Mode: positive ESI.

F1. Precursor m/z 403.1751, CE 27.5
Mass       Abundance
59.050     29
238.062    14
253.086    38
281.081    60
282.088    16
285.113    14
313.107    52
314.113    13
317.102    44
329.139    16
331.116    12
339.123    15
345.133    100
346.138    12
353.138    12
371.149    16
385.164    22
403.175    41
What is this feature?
Composition C22H27O7+; not identified further.
Annotated peaks: 59.050: C3H7O+ | 238.062: C15H10O3+• | 253.086: C16H13O3+ (loss of C6H14O4) | 285.113: C17H17O4+ (loss of C5H10O3) | 313.107: C18H17O5+ (loss of C4H10O2) | 317.102: C17H17O6+ (loss of C5H10O) | 329.139: C19H21O5+ (loss of C3H6O2) | 339.123: C20H19O5+ (loss of C2H8O2) | 345.133: C19H21O6+ (loss of C3H6O) | 371.149: C21H23O6+ (loss of CH4O) | 385.164: C22H25O6+ (loss of H2O) | 403.175: precursor

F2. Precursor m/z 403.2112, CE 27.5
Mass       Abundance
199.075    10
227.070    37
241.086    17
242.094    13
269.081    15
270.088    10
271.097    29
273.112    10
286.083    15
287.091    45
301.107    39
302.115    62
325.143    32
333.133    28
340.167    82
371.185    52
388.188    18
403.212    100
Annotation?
C23H30O6, [M+H]+: Schisanhenol or an isomer (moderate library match). COc1cc2c(c(O)c1OC)-c1c(cc(OC)c(OC)c1OC)CC(C)C(C)C2.
Annotated peaks: 199.075: C13H11O2+ | 227.070: C14H11O3+ (loss of C9H20O3) | 241.086: C15H13O3+ (loss of C8H18O3) | 242.094: C15H14O3+• | 271.097: C16H15O4+ (loss of C7H16O2) | 286.083: C16H14O5+• | 287.091: C16H15O5+ (loss of C7H16O) | 301.107: C17H17O5+ (loss of C6H14O) | 302.115: C17H18O5+• | 325.143: C20H21O4+ (loss of C3H10O2) | 333.133: C18H21O6+ (loss of C5H10) | 340.167: C21H24O4+• | 371.185: C22H27O5+ (loss of CH4O) | 388.188: C22H28O6+• | 403.212: precursor

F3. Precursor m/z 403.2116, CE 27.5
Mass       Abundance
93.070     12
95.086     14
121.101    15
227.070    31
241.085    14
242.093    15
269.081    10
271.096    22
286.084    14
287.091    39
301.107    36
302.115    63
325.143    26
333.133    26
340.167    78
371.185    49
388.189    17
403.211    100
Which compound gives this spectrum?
Composition C23H31O6+; not identified further.
Annotated peaks: 93.070: C7H9+ | 95.086: C7H11+ | 121.101: C9H13+ | 227.070: C14H11O3+ (loss of C9H20O3) | 241.085: C15H13O3+ (loss of C8H18O3) | 242.093: C15H14O3+• | 271.096: C16H15O4+ (loss of C7H16O2) | 286.084: C16H14O5+• | 287.091: C16H15O5+ (loss of C7H16O) | 301.107: C17H17O5+ (loss of C6H14O) | 302.115: C17H18O5+• | 325.143: C20H21O4+ (loss of C3H10O2) | 333.133: C18H21O6+ (loss of C5H10) | 340.167: C21H24O4+• | 371.185: C22H27O5+ (loss of CH4O) | 388.189: C22H28O6+• | 403.211: precursor

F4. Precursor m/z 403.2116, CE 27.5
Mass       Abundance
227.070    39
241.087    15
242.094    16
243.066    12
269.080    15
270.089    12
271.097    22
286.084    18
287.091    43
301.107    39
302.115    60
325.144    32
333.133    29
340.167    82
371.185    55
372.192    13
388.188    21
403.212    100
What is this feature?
Formula C23H30O6, ion [M+H]+. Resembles Schisanhenol (COc1cc2c(c(O)c1OC)-c1c(cc(OC)c(OC)c1OC)CC(C)C(C)C2) but not peak for peak; possibly an isomer.
Annotated peaks: 227.070: C14H11O3+ (loss of C9H20O3) | 241.087: C15H13O3+ (loss of C8H18O3) | 242.094: C15H14O3+• | 243.066: C14H11O4+ (loss of C9H20O2) | 271.097: C16H15O4+ (loss of C7H16O2) | 286.084: C16H14O5+• | 287.091: C16H15O5+ (loss of C7H16O) | 301.107: C17H17O5+ (loss of C6H14O) | 302.115: C17H18O5+• | 325.144: C20H21O4+ (loss of C3H10O2) | 333.133: C18H21O6+ (loss of C5H10) | 340.167: C21H24O4+• | 371.185: C22H27O5+ (loss of CH4O) | 388.188: C22H28O6+• | 403.212: precursor

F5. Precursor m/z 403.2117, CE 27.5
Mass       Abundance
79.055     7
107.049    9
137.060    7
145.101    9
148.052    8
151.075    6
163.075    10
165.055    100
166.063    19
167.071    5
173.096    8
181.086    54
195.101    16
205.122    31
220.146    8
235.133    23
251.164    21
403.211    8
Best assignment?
Composition C23H31O6+; not identified further.
Annotated peaks: 79.055: C6H7+ | 107.049: C7H7O+ | 137.060: C8H9O2+ | 145.101: C11H13+ | 151.075: C9H11O2+ | 163.075: C10H11O2+ | 165.055: C9H9O3+ | 166.063: C9H10O3+• | 167.071: C9H11O3+ | 173.096: C12H13O+ | 181.086: C10H13O3+ | 195.101: C11H15O3+ | 205.122: C13H17O2+ (loss of C10H14O4) | 235.133: C14H19O3+ (loss of C9H12O3) | 251.164: C15H23O3+ (loss of C8H8O3) | 403.211: precursor

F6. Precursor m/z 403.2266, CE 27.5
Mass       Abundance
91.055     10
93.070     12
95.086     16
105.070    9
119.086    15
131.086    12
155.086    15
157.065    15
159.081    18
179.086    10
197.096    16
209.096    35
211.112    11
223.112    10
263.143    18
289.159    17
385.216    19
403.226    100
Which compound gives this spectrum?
Composition C27H31O3+; not identified further.
Annotated peaks: 91.055: C7H7+ | 93.070: C7H9+ | 95.086: C7H11+ | 105.070: C8H9+ | 119.086: C9H11+ | 131.086: C10H11+ | 155.086: C12H11+ | 157.065: C11H9O+ | 159.081: C11H11O+ | 179.086: C14H11+ | 197.096: C14H13O+ | 209.096: C15H13O+ (loss of C12H18O2) | 211.112: C15H15O+ (loss of C12H16O2) | 223.112: C16H15O+ (loss of C11H16O2) | 263.143: C19H19O+ (loss of C8H12O2) | 289.159: C21H21O+ (loss of C6H10O2) | 385.216: C27H29O2+ (loss of H2O) | 403.226: precursor

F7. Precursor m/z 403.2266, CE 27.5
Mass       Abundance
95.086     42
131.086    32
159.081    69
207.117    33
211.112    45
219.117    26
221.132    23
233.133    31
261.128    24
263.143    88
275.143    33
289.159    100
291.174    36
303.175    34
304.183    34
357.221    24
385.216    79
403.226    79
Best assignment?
Best ion formula, uncertain: C27H31O3+.
Annotated peaks: 95.086: C7H11+ | 131.086: C10H11+ | 159.081: C11H11O+ | 207.117: C16H15+ (loss of C11H16O3) | 211.112: C15H15O+ (loss of C12H16O2) | 219.117: C17H15+ (loss of C10H16O3) | 221.132: C17H17+ (loss of C10H14O3) | 233.133: C18H17+ (loss of C9H14O3) | 261.128: C19H17O+ (loss of C8H14O2) | 263.143: C19H19O+ (loss of C8H12O2) | 275.143: C20H19O+ (loss of C7H12O2) | 289.159: C21H21O+ (loss of C6H10O2) | 291.174: C21H23O+ (loss of C6H8O2) | 303.175: C22H23O+ (loss of C5H8O2) | 304.183: C22H24O+• | 357.221: C26H29O+ (loss of CH2O2) | 385.216: C27H29O2+ (loss of H2O) | 403.226: precursor

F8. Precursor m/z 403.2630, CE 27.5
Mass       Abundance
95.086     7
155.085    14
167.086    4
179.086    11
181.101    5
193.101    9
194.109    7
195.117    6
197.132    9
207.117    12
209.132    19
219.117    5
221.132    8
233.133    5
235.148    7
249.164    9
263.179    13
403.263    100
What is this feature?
Formula only (level 4): ion C28H35O2+; adduct uncertain.
Annotated peaks: 95.086: C7H11+ | 155.085: C12H11+ | 167.086: C13H11+ | 179.086: C14H11+ | 181.101: C14H13+ | 193.101: C15H13+ | 194.109: C15H14+• | 195.117: C15H15+ | 197.132: C15H17+ | 207.117: C16H15+ (loss of C12H20O2) | 209.132: C16H17+ (loss of C12H18O2) | 219.117: C17H15+ (loss of C11H20O2) | 221.132: C17H17+ (loss of C11H18O2) | 233.133: C18H17+ (loss of C10H18O2) | 235.148: C18H19+ (loss of C10H16O2) | 249.164: C19H21+ (loss of C9H14O2) | 263.179: C20H23+ (loss of C8H12O2) | 403.263: precursor

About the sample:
Species named by the depositors: Schisandra chinensis
Acquired on: Q Exactive
Study: Reference metabolome of Schisandra chinensis, several tissues, redundant spectra removed
